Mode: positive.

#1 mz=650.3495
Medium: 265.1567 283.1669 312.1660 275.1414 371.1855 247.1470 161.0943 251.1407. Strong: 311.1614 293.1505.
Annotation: Likely formula C34H48O11 ([M+NH4]+, ion C34H52NO11+). Retention time: 397 s.
Assigned peaks: 161.0943 = C11H13O+; 247.1470 = C19H19+; 251.1407 = C18H19O+; 265.1567 = C19H21O+; 275.1414 = C20H19O+; 283.1669 = C19H23O2+; 293.1505 = C20H21O2+; 311.1614 = C20H23O3+

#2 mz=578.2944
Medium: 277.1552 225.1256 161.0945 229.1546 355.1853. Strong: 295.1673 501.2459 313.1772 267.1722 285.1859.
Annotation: Likely formula C30H40O10 ([M+NH4]+, ion C30H44NO10+). Class: Prenol lipids. Retention time: 406 s.
Assigned peaks: 161.0945 = C11H13O+; 225.1256 = C16H17O+; 267.1722 = C19H23O+; 295.1673 = C20H23O2+; 313.1772 = C20H25O3+; 501.2459 = C28H37O8+ (C2H7NO2 lost)

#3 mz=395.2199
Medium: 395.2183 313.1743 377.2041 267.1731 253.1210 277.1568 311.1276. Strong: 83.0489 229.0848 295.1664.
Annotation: Composition C25H31O4+; not identified further. Retention time: 410 s.
Assigned peaks: 83.0489 = C5H7O+; 229.0848 = C14H13O3+; 253.1210 = C17H17O2+; 267.1731 = C19H23O+; 277.1568 = C20H21O+; 295.1664 = C20H23O2+; 395.2183 = C25H31O4+ (precursor)

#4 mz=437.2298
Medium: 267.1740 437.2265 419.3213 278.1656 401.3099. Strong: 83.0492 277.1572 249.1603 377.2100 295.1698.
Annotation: Composition C27H33O5+; not identified further. Retention time: 413 s.
Assigned peaks: 83.0492 = C5H7O+; 277.1572 = C20H21O+; 278.1656 = C20H22O+•; 377.2100 = C25H29O3+ (C2H4O2 lost); 437.2265 = C27H33O5+ (precursor)

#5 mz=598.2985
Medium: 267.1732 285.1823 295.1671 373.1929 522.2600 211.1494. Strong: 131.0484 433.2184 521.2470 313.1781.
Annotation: Likely formula C33H40O9 ([M+NH4]+, ion C33H44NO9+). Retention time: 415 s.
Assigned peaks: 131.0484 = C9H7O+; 267.1732 = C19H23O+; 285.1823 = C19H25O2+; 295.1671 = C20H23O2+; 313.1781 = C20H25O3+; 433.2184 = C24H33O7+

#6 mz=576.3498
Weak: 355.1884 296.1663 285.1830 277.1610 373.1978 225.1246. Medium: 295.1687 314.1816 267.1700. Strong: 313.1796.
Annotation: Composition C32H50NO8+; not identified further. Class: Prenol lipids. Retention time: 434 s.
Assigned peaks: 295.1687 = C20H23O2+; 313.1796 = C23H23N+•; 355.1884 = C22H27O4+

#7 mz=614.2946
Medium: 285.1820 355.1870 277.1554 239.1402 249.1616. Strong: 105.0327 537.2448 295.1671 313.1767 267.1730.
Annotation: Likely formula C33H40O10 ([M+NH4]+, ion C33H44NO10+). Retention time: 451 s.
Assigned peaks: 105.0327 = C7H5O+; 249.1616 = C19H21+; 267.1730 = C19H23O+; 285.1820 = C19H25O2+; 295.1671 = C20H23O2+; 313.1767 = C20H25O3+; 355.1870 = C22H27O4+; 537.2448 = C31H37O8+ (C2H7NO2 lost)

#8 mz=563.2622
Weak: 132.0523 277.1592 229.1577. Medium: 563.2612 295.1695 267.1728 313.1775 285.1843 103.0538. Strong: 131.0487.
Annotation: Composition C33H39O8+; not identified further. Retention time: 465 s.
Assigned peaks: 103.0538 = C8H7+; 131.0487 = C9H7O+; 229.1577 = C16H21O+; 267.1728 = C19H23O+; 285.1843 = C19H25O2+; 313.1775 = C20H25O3+; 563.2612 = C33H39O8+ (precursor)

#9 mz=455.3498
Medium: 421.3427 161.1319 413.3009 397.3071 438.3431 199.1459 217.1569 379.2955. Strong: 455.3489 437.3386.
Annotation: Composition C30H47O3+; not identified further. Retention time: 467 s.
Assigned peaks: 161.1319 = C12H17+; 199.1459 = C15H19+; 217.1569 = C15H21O+; 379.2955 = C27H39O+ (C3H8O2 lost); 397.3071 = C27H41O2+ (C3H6O lost); 413.3009 = C27H41O3+ (C3H6 lost); 437.3386 = C30H45O2+ (H2O lost); 455.3489 = C30H47O3+ (precursor)

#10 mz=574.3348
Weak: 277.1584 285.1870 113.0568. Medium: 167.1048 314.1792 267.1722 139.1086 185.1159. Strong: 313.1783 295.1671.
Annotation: Likely formula C32H44O8 ([M+NH4]+, ion C32H48NO8+). Retention time: 476 s.
Assigned peaks: 167.1048 = C10H15O2+; 185.1159 = C10H17O3+; 267.1722 = C19H23O+; 295.1671 = C20H23O2+; 313.1783 = C20H25O3+

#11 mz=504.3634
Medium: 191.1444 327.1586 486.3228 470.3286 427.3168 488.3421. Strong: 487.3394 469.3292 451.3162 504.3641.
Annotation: Likely formula C30H46O5 ([M+NH4]+, ion C30H50NO5+). Retention time: 505 s.
Assigned peaks: 427.3168 = C28H43O3+ (C2H7NO2 lost); 451.3162 = C30H43O3+ (2 H2O + NH3 lost); 469.3292 = C30H45O4+ (H2O + NH3 lost); 487.3394 = C30H47O5+ (NH3 lost); 504.3641 = C30H50NO5+ (precursor)

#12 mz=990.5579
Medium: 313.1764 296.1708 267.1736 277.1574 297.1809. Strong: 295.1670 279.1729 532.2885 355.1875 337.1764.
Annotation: No annotation. Retention time: 506 s.

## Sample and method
Sample origin: Euphorbia abdelkuri
Instrument: maXis
Study design: Pooled ethyl acetate extracts of 43 Euphorbia species from a botanical garden greenhouse were profiled by LC-MS/MS to compare specialized metabolite diversity across species and subgeneric clades. The design is a species survey with one pooled extract per species.
Material: whole plant, pooled specimens
Extract: ethyl acetate then acetonitrile
Setting: botanical garden greenhouse
Method: LC-MS/MS reverse phase C18, ESI positive, qTOF maXis II
Dataset: Metabolomic profiles of 43 Euphorbia species
Keywords: Euphorbia, LC-MS
